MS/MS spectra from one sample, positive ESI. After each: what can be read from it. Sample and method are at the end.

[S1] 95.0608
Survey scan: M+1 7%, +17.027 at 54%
53.9983:17, 54.0346:19 C3H4N+, 67.0296:2 C3H3N2+, 67.0549:1, 68.0502:9 C4H6N+, 72.0447:1, 95.0609:100 C5H7N2+ (precursor)
Result: Composition C5H7N2+; not identified further. Confidence 1.00. Elutes at 27 s. CE 35.

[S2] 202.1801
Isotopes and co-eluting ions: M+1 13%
62.0579:2, 62.0607:11 C2H8NO+, 80.0442:2, 85.0653:3 C5H9O+, 88.8718:2, 102.0917:40 C5H12NO+, 202.1803:100 C11H24NO2+ (precursor)
Result: Likely formula C11H23NO2 ([M+H]+, ion C11H24NO2+). Confidence 0.95. Elutes at 428 s. CE 35.
Ranked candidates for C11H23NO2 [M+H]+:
0.19 4-Hydroxy-1-(2-hydroxyethyl)-2,2,6,6-tetramethylpiperidine, CC1(C)CC(O)CC(C)(C)N1CCO
0.04 1-(2-hydroxyethyl)-2,2,5,5-tetramethylpiperidin-4-ol, CC1(C)CN(CCO)C(C)(C)CC1O
0.04 1-(2-hydroxyethyl)-2,2,6,6-tetramethylpiperidin-3-ol, CC1(C)CCC(O)C(C)(C)N1CCO
0.04 2,2-diethyl-1-hydroxy-6,6-dimethylpiperidin-4-ol, CCC1(CC)CC(O)CC(C)(C)N1O
0.04 1-(2-hydroxyethyl)-2,2,5,6-tetramethylpiperidin-4-ol, CC1C(O)CC(C)(C)N(CCO)C1C
0.65 other

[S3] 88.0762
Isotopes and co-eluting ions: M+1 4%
58.0658:1, 68.0504:1, 70.0658:18 C4H8N+, 71.0736:1, 88.0763:100 C4H10NO+ (precursor)
Result: Likely formula C4H9NO ([M+H]+, ion C4H10NO+). Confidence 0.97. Elutes at 321 s. CE 35.

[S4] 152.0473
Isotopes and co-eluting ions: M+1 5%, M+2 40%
58.0659:11 C3H8N+, 59.0737:10, 111.0556:1, 111.0667:1, 124.0761:1, 124.0868:1, 134.0600:1, 134.0966:1, 135.0556:1, 152.0473:100 C6H11KNO+ (precursor)
Result: Composition C6H11KNO+; not identified further. This ion alone may not settle the call. Confidence 0.91. Elutes at 162 s. CE 35.

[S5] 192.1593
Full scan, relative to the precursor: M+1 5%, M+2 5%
86.0607:3, 98.0969:20 C6H12N+, 115.9644:17, 116.1075:11 C6H14NO+, 133.9746:9, 138.1277:3 C9H16N+, 156.1384:20 C9H18NO+, 156.9908:6, 174.1490:79 C9H20NO2+, 192.1595:100 C9H22NO3+ (precursor)
Result: [M+H]+, C9H21NO3, CC(O)CN(CC(C)O)CC(C)O, Triisopropanolamine [level 2]. Elutes at 119 s. CE 35.

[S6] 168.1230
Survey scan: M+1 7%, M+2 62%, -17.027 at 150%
89.0603:100 C4H9O2+, 95.0610:19, 110.0356:37, 127.0356:30, 127.0617:42, 127.0869:13, 130.0871:11, 133.0857:10 C6H13O3+, 145.0467:9, 151.0966:54 C6H15O4+
Result: Likely formula C6H14O4 ([M+NH4]+, ion C6H18NO4+). Likely class: Organooxygen compounds. Confidence 0.94. Elutes at 511 s. CE 35.
Ranked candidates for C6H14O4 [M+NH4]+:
0.50 Triethylene glycol, OCCOCCOCCO
0.50 other

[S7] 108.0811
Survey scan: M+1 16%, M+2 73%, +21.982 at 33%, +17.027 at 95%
66.0823:3, 67.0548:4 C5H7+, 80.0499:3 C5H6N+, 108.0811:100 C7H10N+ (precursor)
Result: Composition C7H10N+; not identified further. Confidence 1.00. Elutes at 254 s. CE 35.

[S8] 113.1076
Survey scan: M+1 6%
70.0658:1 C4H8N+, 72.0815:10 C4H10N+, 95.0609:4, 96.0580:1, 96.0641:4, 96.0814:2 C6H10N+, 113.1077:100 C6H13N2+ (precursor)
Result: Composition C6H13N2+; not identified further. Confidence 1.00. Elutes at 477 s. CE 35.

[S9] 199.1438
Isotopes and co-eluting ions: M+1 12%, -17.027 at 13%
67.0549:15 C5H7+, 74.0971:82 C4H12N+, 95.0862:12 C7H11+, 100.0762:20 C5H10NO+, 109.1016:100 C8H13+, 155.1065:20 C9H15O2+, 158.1542:50, 172.1335:38 C9H18NO2+, 173.1176:65, 182.1545:13
Result: Composition C10H19N2O2+; not identified further. Confidence 0.96. Elutes at 252 s. CE 35.

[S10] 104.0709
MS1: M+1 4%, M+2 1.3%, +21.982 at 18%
56.0502:4 C3H6N+, 58.0659:100 C3H8N+, 60.0815:60 C3H10N+, 63.0345:4, 86.0607:35 C4H8NO+, 87.0445:5 C4H7O2+, 104.0711:74 C4H10NO2+ (precursor)
Result: Composition C4H10NO2+; not identified further. Confidence 1.00. Elutes at 233 s. CE 35.

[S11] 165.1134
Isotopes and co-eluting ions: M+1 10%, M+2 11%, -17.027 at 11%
83.0610:36 C4H7N2+, 101.0259:13, 104.0712:11, 107.0608:80 C6H7N2+, 120.0810:9, 123.9553:12, 124.0593:25, 124.0872:99 C6H10N3+, 148.0869:100 C8H10N3+, 165.1141:91 C8H13N4+ (precursor)
Result: Composition C8H13N4+; not identified further. Confidence 1.00. Elutes at 38 s. CE 35.

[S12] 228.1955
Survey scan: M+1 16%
67.0550:22 C5H7+, 81.0706:35 C6H9+, 83.0861:28 C6H11+, 95.0862:100 C7H11+, 97.1019:24 C7H13+, 109.1015:78 C8H13+, 133.1012:20 C10H13+, 175.1488:35 C13H19+, 187.1085:18, 210.1128:19
Result: Composition C13H26NO2+; not identified further. Confidence 1.00. Elutes at 166 s. CE 35.

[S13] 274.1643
70.9988:59, 101.0605:92 C5H9O2+, 113.0603:100 C6H9O2+, 193.1232:88 C12H17O2+, 221.1172:85 C13H17O3+
Result: Likely formula C13H20O5 ([M+NH4]+, ion C13H24NO5+). Confidence 0.92. Elutes at 256 s. CE 35.

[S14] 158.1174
58.0659:14, 67.0550:6 C5H7+, 72.0814:9, 95.0860:100 C7H11+, 99.0810:11 C6H11O+, 100.0762:6, 112.0761:8, 117.1027:5, 141.0910:12 C8H13O2+, 158.1179:13 C8H16NO2+ (precursor)
Result: Composition C8H16NO2+; not identified further. Confidence 1.00. Elutes at 663 s. CE 35.
Ranked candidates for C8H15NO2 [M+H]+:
0.25 tranexamic acid, NCC1CCC(C(=O)O)CC1
0.75 other

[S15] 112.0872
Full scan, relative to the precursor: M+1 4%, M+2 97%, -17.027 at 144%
95.0608:100 C5H7N2+, 112.0873:3 C5H10N3+ (precursor)
Result: Composition C5H10N3+; not identified further. This ion alone may not settle the call. Confidence 0.95. Elutes at 121 s. CE 35.

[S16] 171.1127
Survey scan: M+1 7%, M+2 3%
72.0450:5 C3H6NO+, 89.0715:10 C3H9N2O+, 114.0919:2 C6H12NO+, 125.1075:45 C7H13N2+, 126.0916:3 C7H12NO+, 130.1594:2, 143.1182:3 C7H15N2O+, 154.0863:2 C8H12NO2+, 154.1229:5, 171.1128:100 C8H15N2O2+ (precursor)
Result: Composition C8H15N2O2+; not identified further. Confidence 0.99. Elutes at 27 s. CE 35.

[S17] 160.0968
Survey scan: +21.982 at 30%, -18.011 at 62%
57.9075:18, 67.0869:19, 86.0612:21 C4H8NO+, 100.0763:65 C5H10NO+, 104.9341:21, 105.0547:26 C4H9O3+, 142.0876:24 C7H12NO2+, 160.0973:100 C7H14NO3+ (precursor)
Result: Likely formula C7H13NO3 ([M+H]+, ion C7H14NO3+). Confidence 0.74. Elutes at 527 s. CE 35.
Ranked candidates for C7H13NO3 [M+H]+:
0.34 C2:0 N-Acyl 5-aminovaleric acid, CC(=O)NCCCCC(=O)O
0.04 COC(=O)C1CC(O)CCN1
0.04 methyl 5-(hydroxymethyl)pyrrolidine-2-carboxylate, COC(=O)C1CCC(CO)N1
0.58 other

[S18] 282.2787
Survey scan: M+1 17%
75.8767:41, 83.0861:100 C6H11+, 95.0862:81 C7H11+, 97.1013:55 C7H13+, 121.1017:42 C9H13+
Result: Composition C18H36NO+; not identified further. Confidence 1.00. Elutes at 317 s. CE 35.

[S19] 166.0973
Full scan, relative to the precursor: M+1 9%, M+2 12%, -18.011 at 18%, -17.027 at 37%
102.0226:14, 118.0867:7, 120.0815:4, 124.0871:100 C6H10N3+, 125.0369:3, 125.0711:16 C6H9N2O+, 125.9541:4, 148.0761:10, 149.0710:7 C8H9N2O+, 166.0978:29 C8H12N3O+ (precursor)
Result: Likely formula C8H11N3O ([M+H]+, ion C8H12N3O+). Likely class: Organonitrogen compounds. Confidence 0.92. Elutes at 147 s. CE 35.

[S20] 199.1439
69.0704:23 C5H9+, 74.0971:71 C4H12N+, 100.0762:28 C5H10NO+, 109.1015:100 C8H13+, 155.1068:29 C9H15O2+, 158.1543:54, 163.0868:16, 172.1327:23, 173.1175:92, 182.1543:17
Result: Composition C10H19N2O2+; not identified further. Confidence 0.96. Elutes at 149 s. CE 35.

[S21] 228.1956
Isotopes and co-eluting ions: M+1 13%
81.0704:32 C6H9+, 83.0861:39 C6H11+, 95.0860:100 C7H11+, 97.1015:22 C7H13+, 109.1012:77 C8H13+, 119.0861:18 C9H11+, 123.1174:17 C9H15+, 175.1484:24 C13H19+, 187.1082:33, 210.1131:32
Result: Composition C13H26NO2+; not identified further. Confidence 1.00. Elutes at 188 s. CE 35.

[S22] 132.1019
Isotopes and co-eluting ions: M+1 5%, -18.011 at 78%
69.0707:3, 72.0816:3, 74.0609:3, 86.0970:100 C5H12N+, 87.0447:1, 87.0942:1, 91.0547:4, 114.0917:2, 132.1022:11 C6H14NO2+ (precursor)
Result: Likely formula C6H13NO2 ([M+H]+, ion C6H14NO2+). Likely class: Carboxylic acids and derivatives. Confidence 0.98. Elutes at 29 s. CE 35.
Ranked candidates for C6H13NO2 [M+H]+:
0.05 2-(propylamino)propanoic acid, CCCNC(C)C(=O)O
0.05 Leucine, CC(C)CC(N)C(=O)O
0.90 other

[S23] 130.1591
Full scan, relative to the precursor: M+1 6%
57.0706:5 C4H9+, 74.0971:14 C4H12N+, 84.0815:4, 85.0402:1, 88.0763:2, 89.0350:3, 89.0603:3, 89.0795:2, 112.0762:1, 130.1591:100 C8H20N+ (precursor)
Result: Composition C8H20N+; not identified further. Likely class: Organonitrogen compounds. Confidence 0.95. Elutes at 837 s. CE 35.

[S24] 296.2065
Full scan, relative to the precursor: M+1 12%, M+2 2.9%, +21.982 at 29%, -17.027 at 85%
59.0499:100 C3H7O+, 73.9081:3, 81.0710:4 C6H9+, 87.0445:93 C4H7O2+, 101.0967:9 C6H13O+, 117.0911:22 C6H13O2+, 135.1168:3
Result: Likely formula C13H26O6 ([M+NH4]+, ion C13H30NO6+). Confidence 0.98. Elutes at 105 s. CE 35.
Ranked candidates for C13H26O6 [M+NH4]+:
0.12 CC(O)COC(C)COC(C)COC(C)COC=O (in silico)
0.88 other

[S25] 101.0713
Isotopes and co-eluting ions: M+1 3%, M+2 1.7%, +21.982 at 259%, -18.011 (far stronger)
58.0659:2, 59.0612:100 C2H7N2+, 60.0452:64 C2H6NO+, 61.0404:5, 84.0453:1, 84.0562:1, 92.0920:1, 101.0714:16 C4H9N2O+ (precursor)
Result: Composition C4H9N2O+; not identified further. Confidence 0.90. Elutes at 52 s. CE 35.

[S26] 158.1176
58.0658:11, 72.0816:9, 95.0860:100 C7H11+, 99.0814:13 C6H11O+, 112.0759:7, 117.1029:10, 128.0712:9, 140.0709:7, 141.0916:5 C8H13O2+, 158.1183:11 C8H16NO2+ (precursor)
Result: Composition C8H16NO2+; not identified further. Confidence 1.00. Elutes at 565 s. CE 35.
Ranked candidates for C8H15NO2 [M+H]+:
0.25 tranexamic acid, NCC1CCC(C(=O)O)CC1
0.75 other

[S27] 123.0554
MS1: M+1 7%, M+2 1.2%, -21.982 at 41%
80.0500:6 C5H6N+, 81.0703:1, 82.0531:1, 96.0448:3 C5H6NO+, 105.0744:1, 123.0555:100 C6H7N2O+ (precursor)
Result: Likely formula C6H6N2O ([M+H]+, ion C6H7N2O+). Confidence 0.92. Elutes at 217 s. CE 35.
Ranked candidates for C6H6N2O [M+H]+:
0.30 Nicotinamide, NC(=O)c1cccnc1
0.30 Isonicotinamide, NC(=O)c1ccncc1
0.40 other

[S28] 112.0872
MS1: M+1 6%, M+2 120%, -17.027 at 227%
95.0609:100 C5H7N2+, 112.0873:4 C5H10N3+ (precursor)
Result: Composition C5H10N3+; not identified further. This ion alone may not settle the call. Confidence 0.97. Elutes at 243 s. CE 35.

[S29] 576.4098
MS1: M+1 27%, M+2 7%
57.0707:24 C4H9+, 87.0447:15 C4H7O2+, 89.0603:100 C4H9O2+, 121.0650:38 C8H9O+, 130.0867:8, 133.0861:47 C6H13O3+, 147.0806:15 C10H11O+, 165.0911:19 C10H13O2+, 233.1899:43 C16H25O+, 277.2166:27 C18H29O2+
Result: Composition C30H58NO9+; not identified further. Likely class: Benzene and substituted derivatives. Confidence 0.99. Elutes at 103 s. CE 35.

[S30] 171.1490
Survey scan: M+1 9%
58.0659:35 C3H8N+, 72.0451:4 C3H6NO+, 89.0714:8 C3H9N2O+, 96.0813:9 C6H10N+, 113.1077:4 C6H13N2+, 114.0916:5 C6H12NO+, 125.1075:45 C7H13N2+, 153.1387:5 C9H17N2+, 154.1226:17 C9H16NO+, 171.1491:100 C9H19N2O+ (precursor)
Result: Likely formula C9H18N2O ([M+H]+, ion C9H19N2O+). Confidence 0.73. Elutes at 187 s. CE 35.

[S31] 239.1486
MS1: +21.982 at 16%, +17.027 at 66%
51.8973:9, 89.0602:100 C4H9O2+, 123.0809:19 C8H11O+, 133.0868:24 C6H13O3+, 193.1346:28, 194.1020:15, 210.0015:14
Result: Likely formula C10H22O6 ([M+H]+, ion C10H23O6+). Likely class: Organooxygen compounds. Confidence 0.95. Elutes at 256 s. CE 35.
Ranked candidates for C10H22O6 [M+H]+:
0.30 pentaethylene glycol, OCCOCCOCCOCCOCCO
0.70 other

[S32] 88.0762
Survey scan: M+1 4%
70.0659:17 C4H8N+, 71.0736:1, 88.0763:100 C4H10NO+ (precursor)
Result: Likely formula C4H9NO ([M+H]+, ion C4H10NO+). Confidence 0.97. Elutes at 368 s. CE 35.

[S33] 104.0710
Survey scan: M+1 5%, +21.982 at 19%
57.0342:5 C3H5O+, 58.0659:100 C3H8N+, 60.0816:48 C3H10N+, 86.0607:35 C4H8NO+, 87.0446:5 C4H7O2+, 87.0561:6, 104.0711:78 C4H10NO2+ (precursor)
Result: Composition C4H10NO2+; not identified further. Confidence 1.00. Elutes at 254 s. CE 35.

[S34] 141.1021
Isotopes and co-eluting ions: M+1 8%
60.0452:3 C2H6NO+, 72.0814:6 C4H10N+, 82.0658:3 C5H8N+, 85.0769:2 C4H9N2+, 96.0814:2 C6H10N+, 100.0761:12 C5H10NO+, 100.1126:2, 112.0873:7, 113.1077:19 C6H13N2+, 141.1026:100 C7H13N2O+ (precursor)
Result: Composition C7H13N2O+; not identified further. Confidence 0.99. Elutes at 29 s. CE 35.

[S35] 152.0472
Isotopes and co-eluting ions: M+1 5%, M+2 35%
58.0659:11 C3H8N+, 59.0737:11, 111.0557:1, 111.0921:1, 124.0762:1, 124.0870:1, 134.0600:2, 134.0966:1, 135.0546:1, 152.0473:100 C6H11KNO+ (precursor)
Result: Composition C6H11KNO+; not identified further. This ion alone may not settle the call. Confidence 0.92. Elutes at 471 s. CE 35.

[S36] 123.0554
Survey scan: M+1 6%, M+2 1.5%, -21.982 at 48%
80.0501:6 C5H6N+, 81.0706:1, 82.0535:1, 96.0448:2 C5H6NO+, 105.0743:1, 123.0555:100 C6H7N2O+ (precursor)
Result: Likely formula C6H6N2O ([M+H]+, ion C6H7N2O+). Confidence 0.92. Elutes at 87 s. CE 35.
Ranked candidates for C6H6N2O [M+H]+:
0.30 Nicotinamide, NC(=O)c1cccnc1
0.30 Isonicotinamide, NC(=O)c1ccncc1
0.40 other

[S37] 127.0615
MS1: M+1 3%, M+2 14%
59.0611:5 C2H7N2+, 82.0293:40, 83.0247:16 C3H3N2O+, 84.0812:7, 85.0848:8, 86.0605:6, 86.0970:6, 109.0765:6, 110.0352:100 C4H4N3O+, 127.0612:32 C4H7N4O+ (precursor)
Result: Likely formula C4H6N4O ([M+H]+, ion C4H7N4O+). Confidence 0.92. Elutes at 211 s. CE 35.
Ranked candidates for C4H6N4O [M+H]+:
0.18 5-Aminoimidazole-4-carboxamide, NC(=O)c1nc[nH]c1N
0.82 other

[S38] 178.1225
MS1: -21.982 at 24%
58.0659:12 C3H8N+, 62.0914:4, 91.0550:10 C7H7+, 117.1494:5, 119.0493:32 C8H7O+, 137.0463:5, 178.1227:100 C11H16NO+ (precursor)
Result: Composition C11H16NO+; not identified further. Confidence 1.00. Elutes at 42 s. CE 35.
Ranked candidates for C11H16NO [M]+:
0.17 (3-formylphenyl)methyl-trimethylazanium, C[N+](C)(C)Cc1cccc(C=O)c1
0.17 (2-formylphenyl)methyl-trimethylazanium, C[N+](C)(C)Cc1ccccc1C=O
0.16 trimethyl(phenacyl)azanium, C[N+](C)(C)CC(=O)c1ccccc1
0.04 (4-formylphenyl)methyl-trimethylazanium, C[N+](C)(C)Cc1ccc(C=O)cc1
0.46 other

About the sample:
Run details: a blank or control run
Repository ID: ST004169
